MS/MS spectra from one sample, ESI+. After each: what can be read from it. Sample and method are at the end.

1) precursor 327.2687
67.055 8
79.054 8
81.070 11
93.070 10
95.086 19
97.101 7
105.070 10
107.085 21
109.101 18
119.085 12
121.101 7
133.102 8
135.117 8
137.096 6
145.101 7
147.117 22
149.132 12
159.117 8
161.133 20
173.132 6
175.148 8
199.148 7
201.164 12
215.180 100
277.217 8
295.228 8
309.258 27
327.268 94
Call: Ion formula C23H35O+; adduct and structure open. Class: Steroids and steroid derivatives. tR 5.2 min.
Assigned peaks: 67.055 C5H7+ | 79.054 C6H7+ | 81.070 C6H9+ | 93.070 C7H9+ | 95.086 C7H11+ | 97.101 C7H13+ | 105.070 C8H9+ | 107.085 C8H11+ | 109.101 C8H13+ | 119.085 C9H11+ | 133.102 C10H13+ (C13H22O lost) | 135.117 C10H15+ (C13H20O lost) | 137.096 C9H13O+ (C14H22 lost) | 145.101 C11H13+ (C12H22O lost) | 147.117 C11H15+ (C12H20O lost) | 149.132 C11H17+ (C12H18O lost) | 159.117 C12H15+ (C11H20O lost) | 161.133 C12H17+ (C11H18O lost) | 173.132 C13H17+ (C10H18O lost) | 175.148 C13H19+ (C10H16O lost) | 199.148 C15H19+ (C8H16O lost) | 201.164 C15H21+ (C8H14O lost) | 215.180 C16H23+ (C7H12O lost) | 309.258 C23H33+ (H2O lost) | 327.268 precursor
Chance of each structure for C23H34O [M+H]+: C=C1C=CCC23CCC4C(CCC5CC(O)CCC54C)C2CCC13: 0.07 | C#CC(C)C1CCC2C3CC=C4CC(O)CCC4(C)C3CCC12C: 0.06 | CC1CC(O)CC2CCC3=C4CCC5CCCCC5C4=CCC3C12: 0.03 | none of these: 0.84

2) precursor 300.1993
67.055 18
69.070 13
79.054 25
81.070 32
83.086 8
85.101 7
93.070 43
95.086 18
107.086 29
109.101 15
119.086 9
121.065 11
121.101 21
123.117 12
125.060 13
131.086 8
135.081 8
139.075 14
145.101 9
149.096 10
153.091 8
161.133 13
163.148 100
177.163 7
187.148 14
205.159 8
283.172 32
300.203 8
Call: Ion formula C16H30NO2S+; adduct and structure open. tR 4.9 min.
Assigned peaks: 67.055 C5H7+ | 69.070 C5H9+ | 79.054 C6H7+ | 81.070 C6H9+ | 83.086 C6H11+ | 85.101 C6H13+ | 93.070 C7H9+ | 95.086 C7H11+ | 107.086 C8H11+ (C8H19NO2S lost) | 109.101 C8H13+ (C8H17NO2S lost) | 119.086 C9H11+ (C7H19NO2S lost) | 121.065 C8H9O+ (C8H21NOS lost) | 123.117 C9H15+ (C7H15NO2S lost) | 125.060 C7H9O2+ (C9H21NS lost) | 131.086 C10H11+ (C6H19NO2S lost) | 135.081 C9H11O+ (C7H19NOS lost) | 139.075 C8H11O2+ (C8H19NS lost) | 145.101 C11H13+ (C5H17NO2S lost) | 149.096 C10H13O+ (C6H17NOS lost) | 153.091 C9H13O2+ (C7H17NS lost) | 161.133 C12H17+ (C4H13NO2S lost) | 163.148 C12H19+ (C4H11NO2S lost) | 177.163 C13H21+ (C3H9NO2S lost) | 187.148 C14H19+ (C2H11NO2S lost) | 205.159 C14H21O+ (C2H9NOS lost) | 283.172 C16H27O2S+ (NH3 lost) | 300.203 precursor

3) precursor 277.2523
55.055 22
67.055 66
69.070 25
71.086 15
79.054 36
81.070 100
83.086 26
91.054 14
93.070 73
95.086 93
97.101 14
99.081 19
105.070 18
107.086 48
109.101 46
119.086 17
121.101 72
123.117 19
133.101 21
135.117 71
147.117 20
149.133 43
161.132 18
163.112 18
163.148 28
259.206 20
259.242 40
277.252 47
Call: Ion formula C19H33O+; adduct and structure open. tR 5.0 min.
Assigned peaks: 55.055 C4H7+ | 67.055 C5H7+ | 69.070 C5H9+ | 71.086 C5H11+ | 79.054 C6H7+ (C13H26O lost) | 81.070 C6H9+ (C13H24O lost) | 83.086 C6H11+ (C13H22O lost) | 91.054 C7H7+ (C12H26O lost) | 93.070 C7H9+ (C12H24O lost) | 95.086 C7H11+ (C12H22O lost) | 97.101 C7H13+ (C12H20O lost) | 99.081 C6H11O+ (C13H22 lost) | 105.070 C8H9+ (C11H24O lost) | 107.086 C8H11+ (C11H22O lost) | 109.101 C8H13+ (C11H20O lost) | 119.086 C9H11+ (C10H22O lost) | 123.117 C9H15+ (C10H18O lost) | 133.101 C10H13+ (C9H20O lost) | 135.117 C10H15+ (C9H18O lost) | 147.117 C11H15+ (C8H18O lost) | 149.133 C11H17+ (C8H16O lost) | 161.132 C12H17+ (C7H16O lost) | 163.112 C11H15O+ (C8H18 lost) | 163.148 C12H19+ (C7H14O lost) | 259.242 C19H31+ (H2O lost) | 277.252 precursor

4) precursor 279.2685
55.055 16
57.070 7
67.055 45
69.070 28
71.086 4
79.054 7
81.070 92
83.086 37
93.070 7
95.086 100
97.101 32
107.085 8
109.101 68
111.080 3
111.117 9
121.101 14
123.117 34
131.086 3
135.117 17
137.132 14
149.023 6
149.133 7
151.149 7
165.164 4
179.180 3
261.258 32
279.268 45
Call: Ion formula C19H35O+; adduct and structure open. tR 5.0 min.
Assigned peaks: 55.055 C4H7+ | 57.070 C4H9+ | 67.055 C5H7+ | 69.070 C5H9+ | 71.086 C5H11+ | 79.054 C6H7+ | 81.070 C6H9+ (C13H26O lost) | 83.086 C6H11+ (C13H24O lost) | 93.070 C7H9+ (C12H26O lost) | 95.086 C7H11+ (C12H24O lost) | 97.101 C7H13+ (C12H22O lost) | 107.085 C8H11+ (C11H24O lost) | 109.101 C8H13+ (C11H22O lost) | 111.117 C8H15+ (C11H20O lost) | 123.117 C9H15+ (C10H20O lost) | 135.117 C10H15+ (C9H20O lost) | 137.132 C10H17+ (C9H18O lost) | 149.133 C11H17+ (C8H18O lost) | 151.149 C11H19+ (C8H16O lost) | 165.164 C12H21+ (C7H14O lost) | 261.258 C19H33+ (H2O lost) | 279.268 precursor

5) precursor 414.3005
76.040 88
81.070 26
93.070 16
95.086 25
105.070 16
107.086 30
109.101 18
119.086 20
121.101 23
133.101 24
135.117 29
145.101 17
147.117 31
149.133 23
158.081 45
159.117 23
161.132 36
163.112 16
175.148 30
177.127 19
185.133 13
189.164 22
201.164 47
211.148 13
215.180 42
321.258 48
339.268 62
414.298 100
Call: Ion formula C26H40NO3+; adduct and structure open. tR 5.0 min.
Assigned peaks: 76.040 C2H6NO2+ | 81.070 C6H9+ | 93.070 C7H9+ | 95.086 C7H11+ | 105.070 C8H9+ | 107.086 C8H11+ | 109.101 C8H13+ | 119.086 C9H11+ | 133.101 C10H13+ | 135.117 C10H15+ | 145.101 C11H13+ | 147.117 C11H15+ | 149.133 C11H17+ | 158.081 C7H12NO3+ | 159.117 C12H15+ | 161.132 C12H17+ | 163.112 C11H15O+ | 175.148 C13H19+ | 177.127 C12H17O+ | 185.133 C14H17+ | 189.164 C14H21+ | 201.164 C15H21+ | 211.148 C16H19+ | 215.180 C16H23+ (C10H17NO3 lost) | 321.258 C24H33+ (C2H7NO3 lost) | 339.268 C24H35O+ (C2H5NO2 lost) | 414.298 precursor

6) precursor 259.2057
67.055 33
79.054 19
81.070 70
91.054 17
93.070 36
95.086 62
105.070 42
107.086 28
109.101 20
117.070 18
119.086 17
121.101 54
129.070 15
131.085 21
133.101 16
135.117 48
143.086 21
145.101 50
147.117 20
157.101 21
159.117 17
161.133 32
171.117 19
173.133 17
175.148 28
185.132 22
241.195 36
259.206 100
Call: Ion formula C18H27O+; adduct and structure open. tR 5.1 min.
Assigned peaks: 67.055 C5H7+ (C13H20O lost) | 79.054 C6H7+ (C12H20O lost) | 81.070 C6H9+ (C12H18O lost) | 91.054 C7H7+ (C11H20O lost) | 93.070 C7H9+ (C11H18O lost) | 95.086 C7H11+ (C11H16O lost) | 105.070 C8H9+ (C10H18O lost) | 107.086 C8H11+ (C10H16O lost) | 109.101 C8H13+ (C10H14O lost) | 117.070 C9H9+ (C9H18O lost) | 119.086 C9H11+ (C9H16O lost) | 129.070 C10H9+ (C8H18O lost) | 131.085 C10H11+ (C8H16O lost) | 133.101 C10H13+ (C8H14O lost) | 135.117 C10H15+ (C8H12O lost) | 143.086 C11H11+ (C7H16O lost) | 145.101 C11H13+ (C7H14O lost) | 147.117 C11H15+ (C7H12O lost) | 157.101 C12H13+ (C6H14O lost) | 159.117 C12H15+ (C6H12O lost) | 161.133 C12H17+ (C6H10O lost) | 171.117 C13H15+ (C5H12O lost) | 173.133 C13H17+ (C5H10O lost) | 175.148 C13H19+ (C5H8O lost) | 185.132 C14H17+ (C4H10O lost) | 241.195 C18H25+ (H2O lost) | 259.206 precursor

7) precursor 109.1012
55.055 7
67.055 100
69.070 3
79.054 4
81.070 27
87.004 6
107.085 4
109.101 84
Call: Ion formula C8H13+; adduct and structure open. tR 5.1 min.
Assigned peaks: 55.055 C4H7+ (C4H6 lost) | 67.055 C5H7+ (C3H6 lost) | 79.054 C6H7+ (C2H6 lost) | 81.070 C6H9+ (C2H4 lost) | 109.101 precursor

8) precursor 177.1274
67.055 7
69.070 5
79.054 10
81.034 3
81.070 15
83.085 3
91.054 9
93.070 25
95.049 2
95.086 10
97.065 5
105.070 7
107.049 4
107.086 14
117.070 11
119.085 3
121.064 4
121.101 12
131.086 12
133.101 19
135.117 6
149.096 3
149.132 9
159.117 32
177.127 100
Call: Ion formula C12H17O+; adduct and structure open. tR 5.2 min.
Assigned peaks: 67.055 C5H7+ (C7H10O lost) | 69.070 C5H9+ (C7H8O lost) | 79.054 C6H7+ (C6H10O lost) | 81.034 C5H5O+ (C7H12 lost) | 81.070 C6H9+ (C6H8O lost) | 83.085 C6H11+ (C6H6O lost) | 91.054 C7H7+ (C5H10O lost) | 93.070 C7H9+ (C5H8O lost) | 95.049 C6H7O+ (C6H10 lost) | 95.086 C7H11+ (C5H6O lost) | 97.065 C6H9O+ (C6H8 lost) | 105.070 C8H9+ (C4H8O lost) | 107.049 C7H7O+ (C5H10 lost) | 107.086 C8H11+ (C4H6O lost) | 117.070 C9H9+ (C3H8O lost) | 119.085 C9H11+ (C3H6O lost) | 121.064 C8H9O+ (C4H8 lost) | 131.086 C10H11+ (C2H6O lost) | 133.101 C10H13+ (C2H4O lost) | 135.117 C10H15+ (C2H2O lost) | 149.096 C10H13O+ (C2H4 lost) | 149.132 C11H17+ (CO lost) | 159.117 C12H15+ (H2O lost) | 177.127 precursor

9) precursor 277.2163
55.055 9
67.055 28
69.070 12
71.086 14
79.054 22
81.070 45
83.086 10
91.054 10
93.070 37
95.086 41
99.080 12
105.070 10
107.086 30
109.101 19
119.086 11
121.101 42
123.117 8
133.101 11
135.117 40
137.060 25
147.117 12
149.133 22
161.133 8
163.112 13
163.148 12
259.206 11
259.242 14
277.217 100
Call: Ion formula C18H29O2+; adduct and structure open. tR 5.0 min.
Assigned peaks: 55.055 C4H7+ | 67.055 C5H7+ | 69.070 C5H9+ | 71.086 C5H11+ | 79.054 C6H7+ (C12H22O2 lost) | 81.070 C6H9+ (C12H20O2 lost) | 83.086 C6H11+ (C12H18O2 lost) | 91.054 C7H7+ (C11H22O2 lost) | 93.070 C7H9+ (C11H20O2 lost) | 95.086 C7H11+ (C11H18O2 lost) | 99.080 C6H11O+ (C12H18O lost) | 105.070 C8H9+ (C10H20O2 lost) | 107.086 C8H11+ (C10H18O2 lost) | 109.101 C8H13+ (C10H16O2 lost) | 119.086 C9H11+ (C9H18O2 lost) | 123.117 C9H15+ (C9H14O2 lost) | 133.101 C10H13+ (C8H16O2 lost) | 135.117 C10H15+ (C8H14O2 lost) | 137.060 C8H9O2+ (C10H20 lost) | 147.117 C11H15+ (C7H14O2 lost) | 149.133 C11H17+ (C7H12O2 lost) | 161.133 C12H17+ (C6H12O2 lost) | 163.112 C11H15O+ (C7H14O lost) | 163.148 C12H19+ (C6H10O2 lost) | 259.206 C18H27O+ (H2O lost) | 277.217 precursor

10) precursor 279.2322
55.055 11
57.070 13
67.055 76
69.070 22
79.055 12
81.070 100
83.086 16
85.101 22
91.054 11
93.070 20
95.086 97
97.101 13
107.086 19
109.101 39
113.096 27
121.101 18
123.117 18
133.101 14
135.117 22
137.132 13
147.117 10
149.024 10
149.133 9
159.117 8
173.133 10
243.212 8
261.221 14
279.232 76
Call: Ion formula C18H31O2+; adduct and structure open. tR 5.2 min.
Assigned peaks: 55.055 C4H7+ | 57.070 C4H9+ | 67.055 C5H7+ | 69.070 C5H9+ | 79.055 C6H7+ | 81.070 C6H9+ (C12H22O2 lost) | 83.086 C6H11+ (C12H20O2 lost) | 85.101 C6H13+ (C12H18O2 lost) | 91.054 C7H7+ (C11H24O2 lost) | 93.070 C7H9+ (C11H22O2 lost) | 95.086 C7H11+ (C11H20O2 lost) | 97.101 C7H13+ (C11H18O2 lost) | 107.086 C8H11+ (C10H20O2 lost) | 109.101 C8H13+ (C10H18O2 lost) | 113.096 C7H13O+ (C11H18O lost) | 123.117 C9H15+ (C9H16O2 lost) | 133.101 C10H13+ (C8H18O2 lost) | 135.117 C10H15+ (C8H16O2 lost) | 137.132 C10H17+ (C8H14O2 lost) | 147.117 C11H15+ (C7H16O2 lost) | 149.133 C11H17+ (C7H14O2 lost) | 243.212 C18H27+ (2 H2O lost) | 261.221 C18H29O+ (H2O lost) | 279.232 precursor

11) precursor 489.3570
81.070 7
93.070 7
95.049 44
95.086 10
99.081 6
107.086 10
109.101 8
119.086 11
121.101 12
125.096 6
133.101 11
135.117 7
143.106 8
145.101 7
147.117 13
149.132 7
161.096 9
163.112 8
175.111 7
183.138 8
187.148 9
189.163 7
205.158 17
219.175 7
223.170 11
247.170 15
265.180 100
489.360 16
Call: Ion formula C30H49O5+; adduct and structure open. tR 5.0 min.
Assigned peaks: 81.070 C6H9+ | 93.070 C7H9+ | 95.049 C6H7O+ | 95.086 C7H11+ | 99.081 C6H11O+ | 107.086 C8H11+ | 109.101 C8H13+ | 119.086 C9H11+ | 125.096 C8H13O+ | 133.101 C10H13+ | 135.117 C10H15+ | 143.106 C8H15O2+ | 145.101 C11H13+ | 147.117 C11H15+ | 149.132 C11H17+ | 161.096 C11H13O+ | 163.112 C11H15O+ | 175.111 C12H15O+ | 183.138 C11H19O2+ | 187.148 C14H19+ | 189.163 C14H21+ | 205.158 C14H21O+ | 219.175 C15H23O+ | 223.170 C14H23O2+ | 247.170 C16H23O2+ | 265.180 C16H25O3+ | 489.360 precursor

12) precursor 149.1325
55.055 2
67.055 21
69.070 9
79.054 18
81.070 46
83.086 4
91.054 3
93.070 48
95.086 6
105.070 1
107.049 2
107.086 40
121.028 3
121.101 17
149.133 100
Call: Ion formula C11H17+; adduct and structure open. tR 5.1 min.
Assigned peaks: 55.055 C4H7+ (C7H10 lost) | 67.055 C5H7+ (C6H10 lost) | 69.070 C5H9+ (C6H8 lost) | 79.054 C6H7+ (C5H10 lost) | 81.070 C6H9+ (C5H8 lost) | 83.086 C6H11+ (C5H6 lost) | 91.054 C7H7+ (C4H10 lost) | 93.070 C7H9+ (C4H8 lost) | 95.086 C7H11+ (C4H6 lost) | 107.086 C8H11+ (C3H6 lost) | 149.133 precursor

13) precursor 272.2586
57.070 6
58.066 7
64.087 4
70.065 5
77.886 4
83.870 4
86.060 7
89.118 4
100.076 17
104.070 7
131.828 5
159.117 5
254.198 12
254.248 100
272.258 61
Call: C16H34NO2+; most likely C16H33NO2 as [M+H]+. No structure assigned. tR 5.2 min.
Assigned peaks: 57.070 C4H9+ | 58.066 C3H8N+ | 70.065 C4H8N+ | 86.060 C4H8NO+ (C12H26O lost) | 100.076 C5H10NO+ (C11H24O lost) | 104.070 C4H10NO2+ (C12H24 lost) | 254.248 C16H32NO+ (H2O lost) | 272.258 precursor
Chance of each structure for C16H33NO2 [M+H]+: CCCCCCCCCCCCN1CCOC(O)C1 (in silico): 0.11 | none of these: 0.89

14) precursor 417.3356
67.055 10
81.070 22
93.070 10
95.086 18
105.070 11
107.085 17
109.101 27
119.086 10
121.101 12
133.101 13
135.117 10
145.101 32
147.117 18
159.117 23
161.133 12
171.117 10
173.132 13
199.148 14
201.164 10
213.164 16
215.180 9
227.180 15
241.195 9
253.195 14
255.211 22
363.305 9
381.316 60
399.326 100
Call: Ion formula C27H45O3+; adduct and structure open. tR 5.1 min.
Assigned peaks: 67.055 C5H7+ | 81.070 C6H9+ | 93.070 C7H9+ | 95.086 C7H11+ | 105.070 C8H9+ | 107.085 C8H11+ | 109.101 C8H13+ | 119.086 C9H11+ | 133.101 C10H13+ | 135.117 C10H15+ | 145.101 C11H13+ | 147.117 C11H15+ | 159.117 C12H15+ | 161.133 C12H17+ | 171.117 C13H15+ | 173.132 C13H17+ | 199.148 C15H19+ | 201.164 C15H21+ | 213.164 C16H21+ | 215.180 C16H23+ | 227.180 C17H23+ (C10H22O3 lost) | 241.195 C18H25+ (C9H20O3 lost) | 255.211 C19H27+ (C8H18O3 lost) | 363.305 C27H39+ (3 H2O lost) | 381.316 C27H41O+ (2 H2O lost) | 399.326 C27H43O2+ (H2O lost)

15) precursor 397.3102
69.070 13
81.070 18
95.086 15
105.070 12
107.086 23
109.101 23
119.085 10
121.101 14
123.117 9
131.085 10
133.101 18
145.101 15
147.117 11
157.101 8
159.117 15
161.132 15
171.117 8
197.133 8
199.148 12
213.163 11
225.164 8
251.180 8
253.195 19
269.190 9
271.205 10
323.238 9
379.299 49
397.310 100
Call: Ion formula C27H41O2+; adduct and structure open. tR 5.1 min.
Assigned peaks: 69.070 C5H9+ | 81.070 C6H9+ | 95.086 C7H11+ | 105.070 C8H9+ | 107.086 C8H11+ | 109.101 C8H13+ | 119.085 C9H11+ | 123.117 C9H15+ | 131.085 C10H11+ | 133.101 C10H13+ | 145.101 C11H13+ | 147.117 C11H15+ | 157.101 C12H13+ | 159.117 C12H15+ | 161.132 C12H17+ | 171.117 C13H15+ | 197.133 C15H17+ | 199.148 C15H19+ (C12H22O2 lost) | 213.163 C16H21+ (C11H20O2 lost) | 225.164 C17H21+ (C10H20O2 lost) | 251.180 C19H23+ (C8H18O2 lost) | 253.195 C19H25+ (C8H16O2 lost) | 269.190 C19H25O+ (C8H16O lost) | 271.205 C19H27O+ (C8H14O lost) | 323.238 C23H31O+ (C4H10O lost) | 379.299 C27H39O+ (H2O lost) | 397.310 precursor

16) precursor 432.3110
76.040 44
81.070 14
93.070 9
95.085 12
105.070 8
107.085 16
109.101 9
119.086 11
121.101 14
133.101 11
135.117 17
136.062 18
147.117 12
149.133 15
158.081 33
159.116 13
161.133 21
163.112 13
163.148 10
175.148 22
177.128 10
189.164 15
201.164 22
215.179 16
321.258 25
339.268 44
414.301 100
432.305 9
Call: [M+H-H2O]+, C26H43NO5, CC(CCC(=O)NCC(=O)O)C1CCC2C3C(O)CC4CC(O)CCC4(C)C3CCC12C, Glycoursodeoxycholic acid [level 2] Isomers are not excluded. tR 5.1 min.
Assigned peaks: 76.040 C2H6NO2+ | 81.070 C6H9+ | 93.070 C7H9+ | 95.085 C7H11+ | 105.070 C8H9+ | 107.085 C8H11+ | 109.101 C8H13+ | 119.086 C9H11+ | 133.101 C10H13+ | 135.117 C10H15+ | 147.117 C11H15+ | 149.133 C11H17+ | 158.081 C7H12NO3+ from *C(C)CCC(=O)NCC(=O)O | 159.116 C12H15+ | 161.133 C12H17+ | 163.112 C11H15O+ | 163.148 C12H19+ | 175.148 C13H19+ | 177.128 C12H17O+ | 189.164 C14H21+ | 201.164 C15H21+ | 215.179 C16H23+ | 321.258 C24H33+ (C2H9NO4 lost) | 339.268 C24H35O+ (C2H7NO3 lost) | 414.301 C26H40NO3+ (H2O lost)

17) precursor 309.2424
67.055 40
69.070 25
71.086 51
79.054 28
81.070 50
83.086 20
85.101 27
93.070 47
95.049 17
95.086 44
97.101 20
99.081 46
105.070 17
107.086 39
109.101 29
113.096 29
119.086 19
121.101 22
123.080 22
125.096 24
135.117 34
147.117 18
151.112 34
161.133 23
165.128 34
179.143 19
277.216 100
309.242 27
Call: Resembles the [M+H]+ spectrum of FA 18:3;O (m/z 295.2268); the precursor differs by +CH2. 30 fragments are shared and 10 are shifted. So [M+H]+ of C19H32O3. Likely change: one more CH2 (methylated form or homolog). The scaffold is a hypothesis. tR 5.1 min.
Assigned peaks: 67.055 C5H7+ | 69.070 C5H9+ | 71.086 C5H11+ | 79.054 C6H7+ | 81.070 C6H9+ | 83.086 C6H11+ | 85.101 C6H13+ | 93.070 C7H9+ | 95.049 C6H7O+ | 95.086 C7H11+ | 97.101 C7H13+ | 99.081 C6H11O+ | 105.070 C8H9+ | 107.086 C8H11+ | 109.101 C8H13+ | 113.096 C7H13O+ (C12H20O2 lost) | 119.086 C9H11+ (C10H22O3 lost) | 123.080 C8H11O+ (C11H22O2 lost) | 125.096 C8H13O+ (C11H20O2 lost) | 135.117 C10H15+ (C9H18O3 lost) | 147.117 C11H15+ (C8H18O3 lost) | 151.112 C10H15O+ (C9H18O2 lost) | 161.133 C12H17+ (C7H16O3 lost) | 165.128 C11H17O+ (C8H16O2 lost) | 179.143 C12H19O+ (C7H14O2 lost) | 277.216 C18H29O2+ (CH4O lost) | 309.242 precursor

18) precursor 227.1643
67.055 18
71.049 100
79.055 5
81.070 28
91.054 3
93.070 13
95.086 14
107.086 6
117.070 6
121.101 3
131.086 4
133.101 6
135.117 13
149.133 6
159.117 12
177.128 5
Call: Ion formula C13H23O3+; adduct and structure open. tR 5.0 min.
Assigned peaks: 67.055 C5H7+ (C8H16O3 lost) | 71.049 C4H7O+ (C9H16O2 lost) | 79.055 C6H7+ (C7H16O3 lost) | 81.070 C6H9+ (C7H14O3 lost) | 93.070 C7H9+ (C6H14O3 lost) | 95.086 C7H11+ (C6H12O3 lost) | 107.086 C8H11+ (C5H12O3 lost) | 117.070 C9H9+ (C4H14O3 lost) | 133.101 C10H13+ (C3H10O3 lost) | 135.117 C10H15+ (C3H8O3 lost) | 149.133 C11H17+ (C2H6O3 lost) | 159.117 C12H15+ (CH8O3 lost) | 177.128 C12H17O+ (CH6O2 lost)

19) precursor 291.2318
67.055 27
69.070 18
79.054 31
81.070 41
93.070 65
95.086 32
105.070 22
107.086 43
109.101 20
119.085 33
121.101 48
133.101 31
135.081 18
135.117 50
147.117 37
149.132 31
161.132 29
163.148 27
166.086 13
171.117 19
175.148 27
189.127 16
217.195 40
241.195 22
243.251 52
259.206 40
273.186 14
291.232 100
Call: Ion formula C19H31O2+; adduct and structure open. tR 5.1 min.
Assigned peaks: 67.055 C5H7+ | 69.070 C5H9+ | 79.054 C6H7+ | 81.070 C6H9+ | 93.070 C7H9+ (C12H22O2 lost) | 95.086 C7H11+ (C12H20O2 lost) | 105.070 C8H9+ (C11H22O2 lost) | 107.086 C8H11+ (C11H20O2 lost) | 109.101 C8H13+ (C11H18O2 lost) | 119.085 C9H11+ (C10H20O2 lost) | 133.101 C10H13+ (C9H18O2 lost) | 135.081 C9H11O+ (C10H20O lost) | 135.117 C10H15+ (C9H16O2 lost) | 147.117 C11H15+ (C8H16O2 lost) | 149.132 C11H17+ (C8H14O2 lost) | 161.132 C12H17+ (C7H14O2 lost) | 163.148 C12H19+ (C7H12O2 lost) | 175.148 C13H19+ (C6H12O2 lost) | 189.127 C13H17O+ (C6H14O lost) | 217.195 C16H25+ (C3H6O2 lost) | 241.195 C18H25+ (CH6O2 lost) | 259.206 C18H27O+ (CH4O lost) | 291.232 precursor

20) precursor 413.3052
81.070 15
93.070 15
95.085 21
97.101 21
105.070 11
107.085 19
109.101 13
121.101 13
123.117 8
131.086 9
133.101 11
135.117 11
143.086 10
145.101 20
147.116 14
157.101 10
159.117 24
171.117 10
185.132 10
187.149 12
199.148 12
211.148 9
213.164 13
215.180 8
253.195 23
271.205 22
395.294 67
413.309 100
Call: No annotation. tR 5.1 min.

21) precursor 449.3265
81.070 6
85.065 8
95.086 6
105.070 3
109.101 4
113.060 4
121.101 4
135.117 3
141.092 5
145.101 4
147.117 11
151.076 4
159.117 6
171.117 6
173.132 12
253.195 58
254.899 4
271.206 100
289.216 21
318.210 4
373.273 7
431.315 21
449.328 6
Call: Ion formula C27H45O5+; adduct and structure open. tR 5.1 min.
Assigned peaks: 81.070 C6H9+ | 85.065 C5H9O+ | 95.086 C7H11+ | 109.101 C8H13+ | 113.060 C6H9O2+ | 141.092 C8H13O2+ | 147.117 C11H15+ | 151.076 C9H11O2+ | 159.117 C12H15+ | 171.117 C13H15+ | 173.132 C13H17+ | 271.206 C19H27O+ (C8H18O4 lost) | 289.216 C19H29O2+ (C8H16O3 lost) | 373.273 C24H37O3+ (C3H8O2 lost) | 431.315 C27H43O4+ (H2O lost) | 449.328 precursor

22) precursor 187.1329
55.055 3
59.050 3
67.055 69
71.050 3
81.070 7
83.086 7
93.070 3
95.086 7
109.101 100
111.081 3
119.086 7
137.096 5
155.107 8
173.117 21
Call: Ion formula C10H19O3+; adduct and structure open. tR 5.2 min.
Assigned peaks: 67.055 C5H7+ (C5H12O3 lost) | 81.070 C6H9+ (C4H10O3 lost) | 83.086 C6H11+ (C4H8O3 lost) | 95.086 C7H11+ (C3H8O3 lost) | 109.101 C8H13+ (C2H6O3 lost) | 119.086 C9H11+ (CH8O3 lost) | 137.096 C9H13O+ (CH6O2 lost) | 155.107 C9H15O2+ (CH4O lost) | 173.117 C9H17O3+ (CH2 lost)

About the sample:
Source given for the study: environmental samples
Mass spectrometer: Q Exactive
Preparation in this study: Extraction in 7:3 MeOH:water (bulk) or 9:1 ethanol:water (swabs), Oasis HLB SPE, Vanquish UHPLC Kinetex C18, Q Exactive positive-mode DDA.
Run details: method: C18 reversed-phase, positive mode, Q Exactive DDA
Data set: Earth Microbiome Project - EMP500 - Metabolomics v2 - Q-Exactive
